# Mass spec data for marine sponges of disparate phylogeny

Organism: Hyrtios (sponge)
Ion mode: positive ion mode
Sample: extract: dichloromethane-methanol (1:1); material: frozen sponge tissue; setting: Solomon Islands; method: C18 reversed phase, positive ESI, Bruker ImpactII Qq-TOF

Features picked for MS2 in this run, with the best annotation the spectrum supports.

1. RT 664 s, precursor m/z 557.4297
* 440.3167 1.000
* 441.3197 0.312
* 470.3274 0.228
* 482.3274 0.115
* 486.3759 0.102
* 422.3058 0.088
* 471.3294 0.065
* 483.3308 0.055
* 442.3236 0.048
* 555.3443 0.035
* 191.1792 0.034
Composition C34H57N2O4+; not identified further.

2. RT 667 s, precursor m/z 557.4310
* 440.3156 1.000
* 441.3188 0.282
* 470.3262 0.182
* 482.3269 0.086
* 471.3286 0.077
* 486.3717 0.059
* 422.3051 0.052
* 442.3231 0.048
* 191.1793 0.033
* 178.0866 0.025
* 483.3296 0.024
Composition C34H57N2O4+; not identified further.

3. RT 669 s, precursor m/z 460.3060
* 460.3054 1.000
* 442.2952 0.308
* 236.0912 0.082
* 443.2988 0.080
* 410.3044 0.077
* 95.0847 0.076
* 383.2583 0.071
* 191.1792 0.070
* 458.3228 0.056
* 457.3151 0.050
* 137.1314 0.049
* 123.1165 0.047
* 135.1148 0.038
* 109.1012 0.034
Ion formula probably C27H42NO5+.

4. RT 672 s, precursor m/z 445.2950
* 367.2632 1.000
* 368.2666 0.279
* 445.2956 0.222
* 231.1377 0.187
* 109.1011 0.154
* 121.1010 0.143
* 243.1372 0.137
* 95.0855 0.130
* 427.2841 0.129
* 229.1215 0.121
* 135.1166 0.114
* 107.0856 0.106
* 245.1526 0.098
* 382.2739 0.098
Composition C27H41O5+; not identified further.

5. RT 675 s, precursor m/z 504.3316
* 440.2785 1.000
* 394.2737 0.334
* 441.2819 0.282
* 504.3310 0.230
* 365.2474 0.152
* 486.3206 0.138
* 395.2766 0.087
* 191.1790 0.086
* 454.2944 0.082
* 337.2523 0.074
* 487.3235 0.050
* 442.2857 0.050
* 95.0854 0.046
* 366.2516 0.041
Likely formula C29H45NO6 ([M+H]+, ion C29H46NO6+).

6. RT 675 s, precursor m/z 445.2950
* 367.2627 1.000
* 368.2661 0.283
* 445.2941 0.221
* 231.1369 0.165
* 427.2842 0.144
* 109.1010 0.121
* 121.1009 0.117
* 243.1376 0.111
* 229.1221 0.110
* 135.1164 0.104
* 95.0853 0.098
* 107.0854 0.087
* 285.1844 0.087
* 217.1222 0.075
Likely formula C27H40O5 ([M+H]+, ion C27H41O5+).

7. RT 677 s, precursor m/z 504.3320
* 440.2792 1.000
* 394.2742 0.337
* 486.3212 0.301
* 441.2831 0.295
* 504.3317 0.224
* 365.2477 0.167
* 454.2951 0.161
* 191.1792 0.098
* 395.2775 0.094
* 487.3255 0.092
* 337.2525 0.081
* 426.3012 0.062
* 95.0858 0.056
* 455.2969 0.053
Likely formula C29H45NO6 ([M+H]+, ion C29H46NO6+).

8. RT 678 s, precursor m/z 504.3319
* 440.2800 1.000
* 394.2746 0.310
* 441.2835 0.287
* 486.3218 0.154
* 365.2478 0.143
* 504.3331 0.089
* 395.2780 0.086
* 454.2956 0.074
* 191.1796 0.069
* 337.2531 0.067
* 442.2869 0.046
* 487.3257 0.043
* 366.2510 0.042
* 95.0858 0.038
Likely formula C29H45NO6 ([M+H]+, ion C29H46NO6+).

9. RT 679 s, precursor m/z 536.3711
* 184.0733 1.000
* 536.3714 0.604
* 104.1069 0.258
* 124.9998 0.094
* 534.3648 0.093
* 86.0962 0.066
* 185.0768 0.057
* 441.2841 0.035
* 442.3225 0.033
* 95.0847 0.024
[M+H]+ of LPC 19:1, C27H54NO7P (rule-based lipid annotation).

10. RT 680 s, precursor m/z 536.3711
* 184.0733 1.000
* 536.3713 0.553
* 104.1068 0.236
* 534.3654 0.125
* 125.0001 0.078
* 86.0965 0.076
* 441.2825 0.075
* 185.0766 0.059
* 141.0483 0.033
LPC 19:1, C27H54NO7P, [M+H]+; lysophosphatidylcholine by its class-specific fragments.

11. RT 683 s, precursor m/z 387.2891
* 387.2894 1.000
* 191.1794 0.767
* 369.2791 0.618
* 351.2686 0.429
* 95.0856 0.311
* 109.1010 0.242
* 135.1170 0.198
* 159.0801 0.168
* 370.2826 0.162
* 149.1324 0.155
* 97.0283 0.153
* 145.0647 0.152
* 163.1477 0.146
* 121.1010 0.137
Composition C25H39O3+; not identified further.

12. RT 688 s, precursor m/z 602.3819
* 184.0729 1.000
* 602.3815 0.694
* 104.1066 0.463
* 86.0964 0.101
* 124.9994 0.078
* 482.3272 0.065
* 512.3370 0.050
Likely formula C31H56NO8P ([M+H]+, ion C31H57NO8P+).

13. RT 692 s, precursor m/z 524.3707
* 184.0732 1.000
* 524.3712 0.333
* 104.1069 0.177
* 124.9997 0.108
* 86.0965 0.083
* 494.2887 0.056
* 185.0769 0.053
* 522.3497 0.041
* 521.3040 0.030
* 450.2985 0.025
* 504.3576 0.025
Level 3: LPC 18:0 | C26H54NO7P | [M+H]+. The spectrum gives chain length, not branching or attachment site.

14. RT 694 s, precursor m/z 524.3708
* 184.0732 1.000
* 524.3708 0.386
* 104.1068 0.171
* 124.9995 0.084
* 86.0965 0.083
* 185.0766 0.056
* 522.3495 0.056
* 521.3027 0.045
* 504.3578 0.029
lysophosphatidylcholine; LPC 18:0; C26H54NO7P; [M+H]+.

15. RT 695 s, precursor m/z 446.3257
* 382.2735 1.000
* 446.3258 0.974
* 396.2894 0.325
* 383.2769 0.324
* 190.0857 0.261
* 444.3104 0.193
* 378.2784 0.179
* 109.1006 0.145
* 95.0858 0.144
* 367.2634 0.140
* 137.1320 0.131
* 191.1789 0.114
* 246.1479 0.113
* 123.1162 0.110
Composition C27H44NO4+; not identified further.

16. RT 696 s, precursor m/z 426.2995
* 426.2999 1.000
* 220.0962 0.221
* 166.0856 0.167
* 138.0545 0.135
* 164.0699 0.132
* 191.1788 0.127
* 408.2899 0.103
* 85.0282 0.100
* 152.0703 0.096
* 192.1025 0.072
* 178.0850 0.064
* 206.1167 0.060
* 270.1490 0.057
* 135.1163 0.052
Likely formula C27H39NO3 ([M+H]+, ion C27H40NO3+).

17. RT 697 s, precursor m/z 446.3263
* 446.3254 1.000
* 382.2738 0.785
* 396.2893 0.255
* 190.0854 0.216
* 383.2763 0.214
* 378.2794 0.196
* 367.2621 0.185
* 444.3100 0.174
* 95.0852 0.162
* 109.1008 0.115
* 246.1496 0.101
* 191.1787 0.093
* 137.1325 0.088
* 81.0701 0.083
Composition C27H44NO4+; not identified further.

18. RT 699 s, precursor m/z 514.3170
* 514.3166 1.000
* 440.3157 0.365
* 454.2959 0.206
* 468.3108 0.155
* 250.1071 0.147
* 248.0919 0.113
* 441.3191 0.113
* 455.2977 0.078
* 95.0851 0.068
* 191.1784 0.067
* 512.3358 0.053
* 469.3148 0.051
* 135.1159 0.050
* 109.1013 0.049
Composition C30H44NO6+; not identified further. This ion alone may not settle the call.

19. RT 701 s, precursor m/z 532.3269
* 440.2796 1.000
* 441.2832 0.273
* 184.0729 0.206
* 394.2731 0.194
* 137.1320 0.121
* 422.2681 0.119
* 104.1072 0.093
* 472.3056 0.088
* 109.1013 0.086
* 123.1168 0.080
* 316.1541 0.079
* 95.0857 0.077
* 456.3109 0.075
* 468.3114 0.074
Likely formula C30H45NO7 ([M+H]+, ion C30H46NO7+).

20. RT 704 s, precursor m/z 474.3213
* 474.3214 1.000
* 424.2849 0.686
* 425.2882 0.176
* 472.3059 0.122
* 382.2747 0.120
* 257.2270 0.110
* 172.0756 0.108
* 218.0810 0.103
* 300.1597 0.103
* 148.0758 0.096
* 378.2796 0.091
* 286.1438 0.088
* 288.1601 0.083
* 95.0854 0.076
Likely formula C28H43NO5 ([M+H]+, ion C28H44NO5+).

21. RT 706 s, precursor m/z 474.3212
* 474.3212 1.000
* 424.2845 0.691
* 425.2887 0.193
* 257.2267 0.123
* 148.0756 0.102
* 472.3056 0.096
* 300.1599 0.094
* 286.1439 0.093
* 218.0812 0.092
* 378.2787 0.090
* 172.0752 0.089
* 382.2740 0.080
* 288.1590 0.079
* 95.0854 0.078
Likely formula C28H43NO5 ([M+H]+, ion C28H44NO5+).

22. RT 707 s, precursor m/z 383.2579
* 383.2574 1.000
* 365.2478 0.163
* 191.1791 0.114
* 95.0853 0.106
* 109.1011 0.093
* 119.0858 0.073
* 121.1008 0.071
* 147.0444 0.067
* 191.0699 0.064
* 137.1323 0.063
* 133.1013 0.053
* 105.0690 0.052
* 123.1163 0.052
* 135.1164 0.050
Composition C25H35O3+; not identified further.

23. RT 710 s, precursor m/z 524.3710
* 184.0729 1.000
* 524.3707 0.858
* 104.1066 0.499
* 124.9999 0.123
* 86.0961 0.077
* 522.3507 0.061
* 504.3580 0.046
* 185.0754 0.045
Lipid: LPC 18:0 (C26H54NO7P, [M+H]+).

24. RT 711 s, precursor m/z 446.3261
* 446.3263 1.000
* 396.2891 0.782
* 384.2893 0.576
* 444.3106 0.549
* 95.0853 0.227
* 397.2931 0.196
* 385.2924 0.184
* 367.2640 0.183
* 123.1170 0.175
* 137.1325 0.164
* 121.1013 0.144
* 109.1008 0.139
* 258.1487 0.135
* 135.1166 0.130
Composition C27H44NO4+; not identified further. Likely class: Steroids and steroid derivatives.

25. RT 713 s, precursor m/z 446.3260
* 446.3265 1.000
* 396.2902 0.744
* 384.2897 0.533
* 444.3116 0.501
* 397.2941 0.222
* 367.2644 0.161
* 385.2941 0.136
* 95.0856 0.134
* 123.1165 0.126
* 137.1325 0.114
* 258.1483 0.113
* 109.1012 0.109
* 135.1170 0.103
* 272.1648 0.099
Composition C27H44NO4+; not identified further.

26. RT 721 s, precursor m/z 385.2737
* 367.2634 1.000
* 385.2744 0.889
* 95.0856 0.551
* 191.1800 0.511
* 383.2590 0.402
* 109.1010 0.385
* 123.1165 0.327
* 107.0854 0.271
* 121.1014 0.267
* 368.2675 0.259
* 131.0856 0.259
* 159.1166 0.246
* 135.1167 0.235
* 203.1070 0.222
Composition C25H37O3+; not identified further.

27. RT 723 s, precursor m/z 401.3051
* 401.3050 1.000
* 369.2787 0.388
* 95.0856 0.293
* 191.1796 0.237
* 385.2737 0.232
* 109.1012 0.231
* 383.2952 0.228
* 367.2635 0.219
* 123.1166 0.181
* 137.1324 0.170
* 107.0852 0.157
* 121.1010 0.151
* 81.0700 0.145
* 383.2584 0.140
Composition C26H41O3+; not identified further.

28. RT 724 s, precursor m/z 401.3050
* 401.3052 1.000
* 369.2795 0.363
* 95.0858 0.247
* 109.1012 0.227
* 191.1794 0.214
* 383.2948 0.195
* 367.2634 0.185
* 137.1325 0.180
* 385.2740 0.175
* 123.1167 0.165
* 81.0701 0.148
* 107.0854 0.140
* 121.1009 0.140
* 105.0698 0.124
Composition C26H41O3+; not identified further.

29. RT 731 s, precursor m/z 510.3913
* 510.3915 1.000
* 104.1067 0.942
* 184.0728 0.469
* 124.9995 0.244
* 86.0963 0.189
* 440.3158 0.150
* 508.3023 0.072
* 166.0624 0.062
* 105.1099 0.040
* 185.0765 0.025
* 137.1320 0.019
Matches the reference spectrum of LPC O-18:0: C26H56NO6P, ion [M+H]+.

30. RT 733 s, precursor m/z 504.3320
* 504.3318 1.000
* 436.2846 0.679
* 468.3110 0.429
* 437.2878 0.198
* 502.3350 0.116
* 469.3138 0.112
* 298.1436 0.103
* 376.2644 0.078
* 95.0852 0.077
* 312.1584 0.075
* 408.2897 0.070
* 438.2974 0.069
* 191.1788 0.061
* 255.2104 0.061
Likely formula C29H45NO6 ([M+H]+, ion C29H46NO6+).
